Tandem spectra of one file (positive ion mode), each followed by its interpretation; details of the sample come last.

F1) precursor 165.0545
strong, >50%: m/z 137.059 [C8H9O2+ (loss of CO)]
medium, 10-50%: m/z 123.044 [C7H7O2+ (loss of C2H2O)]
weak, <10%: m/z 94.886 120.093 122.915 137.094 143.064 147.044 [C9H7O2+ (loss of H2O)]
Call: The ion is C9H9O3+. Confidence 1.00. RT 2.9 min.

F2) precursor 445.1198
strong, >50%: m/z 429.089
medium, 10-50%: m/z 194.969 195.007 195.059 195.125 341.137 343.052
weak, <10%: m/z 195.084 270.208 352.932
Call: No confident match or formula. RT 3.0 min.

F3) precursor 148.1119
strong, >50%: m/z 94.065 [C6H8N+ (loss of C4H6)] 120.080 [C8H10N+ (loss of C2H4)] 131.085 [C10H11+ (loss of NH3)] 133.088
medium, 10-50%: m/z 91.054 [C7H7+ (loss of C3H7N)] 106.065 [C7H8N+ (loss of C3H6)] 107.085 [C8H11+ (loss of C2H3N)]
weak, <10%: m/z 70.921 105.069 [C8H9+ (loss of C2H5N)] 119.085 [C9H11+ (loss of CH3N)]
Call: The ion is C10H14N+. Confidence 1.00. RT 3.2 min.

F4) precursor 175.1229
strong, >50%: m/z 148.112 [C10H14N+ (loss of HCN)]
medium, 10-50%: m/z 158.096 [C11H12N+ (loss of NH3)]
weak, <10%: m/z 70.921 94.065 [C6H8N+ (loss of C5H7N)] 98.984 132.080 [C9H10N+ (loss of C2H5N)] 134.096 146.096 147.092 160.099
Call: Likely formula C11H14N2 ([M+H]+, ion C11H15N2+). Confidence 0.87. RT 3.3 min.

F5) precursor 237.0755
strong, >50%: m/z 85.028 [C4H5O2+ (loss of C8H8O3)] 163.075 [C10H11O2+ (loss of C2H2O3)] 191.070 [C11H11O3+ (loss of CH2O2)]
medium, 10-50%: m/z 107.049 [C7H7O+ (loss of C5H6O4)] 145.064 [C10H9O+ (loss of C2H4O4)] 195.064 [C10H11O4+ (loss of C2H2O)] 195.108 195.209 219.123
weak, <10%: m/z 195.086
Call: Likely formula C12H12O5 ([M+H]+, ion C12H13O5+). Confidence 0.96. RT 3.8 min.
Structure candidates for C12H12O5 [M+H]+, most likely first: Radicinin, CC=Cc1cc2c(c(=O)o1)C(=O)C(O)C(C)O2, p=0.27 | BSM3, CC1(O)CC(=O)c2c(CC(=O)O)cccc2O1, p=0.05 | not listed, p=0.68

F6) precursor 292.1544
strong, >50%: m/z 274.144 [C16H20NO3+ (loss of H2O)]
medium, 10-50%: m/z 183.080 [C13H11O+ (loss of C3H11NO3)] 215.106 [C14H15O2+ (loss of C2H7NO2)] 242.117 [C15H16NO2+ (loss of CH6O2)]
weak, <10%: m/z 120.103 195.092 195.148 195.166 195.184 270.232
Call: The ion is C16H22NO4+. Confidence 0.97. RT 3.9 min.

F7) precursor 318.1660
strong, >50%: m/z 159.076 [C6H11N2O3+ (loss of C7H13NO3)] 187.071 [C7H11N2O4+ (loss of C6H13NO2)] 300.155 [C13H22N3O5+ (loss of H2O)]
medium, 10-50%: m/z 132.101 [C6H14NO2+ (loss of C7H10N2O4)] 201.123 [C9H17N2O3+ (loss of C4H7NO3)] 282.144 [C13H20N3O4+ (loss of 2 H2O)]
weak, <10%: m/z 195.150 243.132 255.133 [C12H19N2O4+ (loss of CH5NO2)] 272.159 [C12H22N3O4+ (loss of CH2O2)]
Call: Likely formula C13H23N3O6 ([M+H]+, ion C13H24N3O6+). Confidence 0.96. RT 4.0 min.

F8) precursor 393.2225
strong, >50%: m/z 309.180 [C16H25N2O4+ (loss of CH8O4)] 357.201 [C17H29N2O6+ (loss of 2 H2O)] 375.212 [C17H31N2O7+ (loss of H2O)]
weak, <10%: m/z 231.169 [C11H23N2O3+ (loss of C6H10O5)] 259.082 270.234 339.189 341.129 341.164 352.958
Call: Likely formula C17H32N2O8 ([M+H]+, ion C17H33N2O8+). Confidence 0.91. RT 4.1 min.

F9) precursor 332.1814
strong, >50%: m/z 187.107 [C8H15N2O3+ (loss of C6H11NO3)] 215.102 [C9H15N2O4+ (loss of C5H11NO2)]
medium, 10-50%: m/z 190.985 243.134 [C11H19N2O4+ (loss of C3H7NO2)] 314.171 [C14H24N3O5+ (loss of H2O)]
weak, <10%: m/z 120.103 194.963 195.038 215.138 [C10H19N2O3+ (loss of C4H7NO3)] 270.232
Call: Likely formula C14H25N3O6 ([M+H]+, ion C14H26N3O6+). Confidence 0.93. RT 4.1 min.

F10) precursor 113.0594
strong, >50%: m/z 71.049 [C4H7O+ (loss of C2H2O)]
medium, 10-50%: m/z 67.054 [C5H7+ (loss of CH2O2)] 85.028 [C4H5O2+ (loss of C2H4)] 95.049 [C6H7O+ (loss of H2O)]
weak, <10%: m/z 68.929 70.921 85.065 [C5H9O+ (loss of CO)] 94.894 95.084
Call: The ion is C6H9O2+. Confidence 1.00. RT 4.4 min.

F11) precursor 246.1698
strong, >50%: m/z 85.028 [C4H5O2+ (loss of C8H19NO2)] 187.096 [C9H15O4+ (loss of C3H9N)]
weak, <10%: m/z 94.897 195.020 195.059 195.109 195.135 195.177 228.094 228.159 [C12H22NO3+ (loss of H2O)]
Call: The ion is C12H24NO4+. Confidence 0.99. RT 4.6 min.

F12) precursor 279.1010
strong, >50%: m/z 166.049 [C8H8NO3+ (loss of C2H11NO2S)] 191.037 [C7H11O4S+ (loss of C3H8N2O)] 243.079 [C10H15N2O3S+ (loss of 2 H2O)] 261.090 [C10H17N2O4S+ (loss of H2O)]
medium, 10-50%: m/z 184.060 [C8H10NO4+ (loss of C2H9NOS)] 195.008 195.087 208.064 [C7H14NO4S+ (loss of C3H5NO)] 232.063 [C9H14NO4S+ (loss of CH5NO)] 262.075
Call: Likely formula C10H18N2O5S ([M+H]+, ion C10H19N2O5S+). Confidence 0.95. RT 4.6 min.

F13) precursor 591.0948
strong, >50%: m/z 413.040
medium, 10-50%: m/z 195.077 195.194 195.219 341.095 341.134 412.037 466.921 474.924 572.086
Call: Not annotated. RT 4.8 min.

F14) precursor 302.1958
strong, >50%: m/z 99.080 [C6H11O+] 243.122 [C12H19O5+ (loss of C3H9N)]
medium, 10-50%: m/z 81.070 [C6H9+] 141.091 [C8H13O2+ (loss of C7H15NO3)] 159.101 [C8H15O3+ (loss of C7H13NO2)]
weak, <10%: m/z 85.028 95.085 144.101 [C7H14NO2+ (loss of C8H14O3)] 145.049 [C6H9O4+ (loss of C9H19NO)] 285.123
Call: The ion is C15H28NO5+. Confidence 1.00. RT 5.2 min.

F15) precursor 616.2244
strong, >50%: m/z 435.150
medium, 10-50%: m/z 270.200 341.169 371.134 [C24H17F2N2+] 389.146 407.154 417.141 466.946 571.656 598.217 [C31H31F3N3O6+ (loss of H2O)]
Call: Ion C31H33F3N3O7+; neutral C31H32F3N3O7, RDBE 16; structure open. RT 5.3 min.

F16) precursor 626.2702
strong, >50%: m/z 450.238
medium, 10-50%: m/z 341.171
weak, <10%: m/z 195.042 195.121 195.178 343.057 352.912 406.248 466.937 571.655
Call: No confident match or formula. RT 5.4 min.

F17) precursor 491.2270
strong, >50%: m/z 455.206 [C26H31O7+ (loss of 2 H2O)]
medium, 10-50%: m/z 349.180 [C23H25O3+ (loss of C3H10O6)] 367.190 [C23H27O4+ (loss of C3H8O5)] 385.201 [C23H29O5+ (loss of C3H6O4)] 395.185 [C24H27O5+ (loss of C2H8O4)] 403.211 [C23H31O6+ (loss of C3H4O3)] 413.195 [C24H29O6+ (loss of C2H6O3)] 419.185 [C26H27O5+ (loss of H8O4)] 437.195 [C26H29O6+ (loss of 3 H2O)] 473.216 [C26H33O8+ (loss of H2O)]
Call: The ion is C26H35O9+. Confidence 0.99. RT 5.8 min.

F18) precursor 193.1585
strong, >50%: m/z 133.101 [C10H13+ (loss of C3H8O)] 175.112 175.148 [C13H19+ (loss of H2O)]
medium, 10-50%: m/z 119.085 [C9H11+ (loss of C4H10O)] 120.089 135.080 [C9H11O+ (loss of C4H10)] 147.116 [C11H15+ (loss of C2H6O)] 151.075 175.075 178.062
Call: The ion is C13H21O+. Confidence 0.99. RT 5.8 min.
Structure candidates for C13H20O [M+H]+, most likely first: Edulan II, CC1CC=C2C(C)(C)CC=CC2(C)O1, p=0.17 | Isospirene, CC1=CCC(C)C(C)C12C=CC(C)O2, p=0.14 | 2,5,5,8a-tetramethyl-3,8-dihydro-2H-chromene, CC1CC=C2C(C)(C)C=CCC2(C)O1, p=0.13 | not listed, p=0.56

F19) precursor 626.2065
strong, >50%: m/z 450.175 [C22H28NO9+ (loss of C6H8O6)]
medium, 10-50%: m/z 274.144 [C16H20NO3+] 341.183 [C17H27NO6+•] 466.928
weak, <10%: m/z 195.043 [C13H7O2+] 195.127 195.195 343.050 [C10H15O13+] 474.912 572.068
Call: The ion is C28H36NO15+. Class: Amaryllidaceae alkaloids. Confidence 0.93. RT 6.0 min.

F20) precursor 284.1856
strong, >50%: m/z 225.112 [C12H17O4+ (loss of C3H9N)]
medium, 10-50%: m/z 85.028 [C4H5O2+ (loss of C11H21NO2)] 123.080 [C8H11O+ (loss of C7H15NO3)] 141.091 [C8H13O2+ (loss of C7H13NO2)]
weak, <10%: m/z 81.070 95.085 [C7H11+ (loss of C8H15NO4)] 195.103 195.174 195.194 195.207
Call: The ion is C15H26NO4+. Confidence 0.98. RT 6.0 min.

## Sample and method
Species: Homo sapiens
Acquired on: LTQ Orbitrap
Treatment: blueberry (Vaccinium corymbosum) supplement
Material: urine
Method: positive ionization, DDA, LTQ Orbitrap
Time: 0 min
Data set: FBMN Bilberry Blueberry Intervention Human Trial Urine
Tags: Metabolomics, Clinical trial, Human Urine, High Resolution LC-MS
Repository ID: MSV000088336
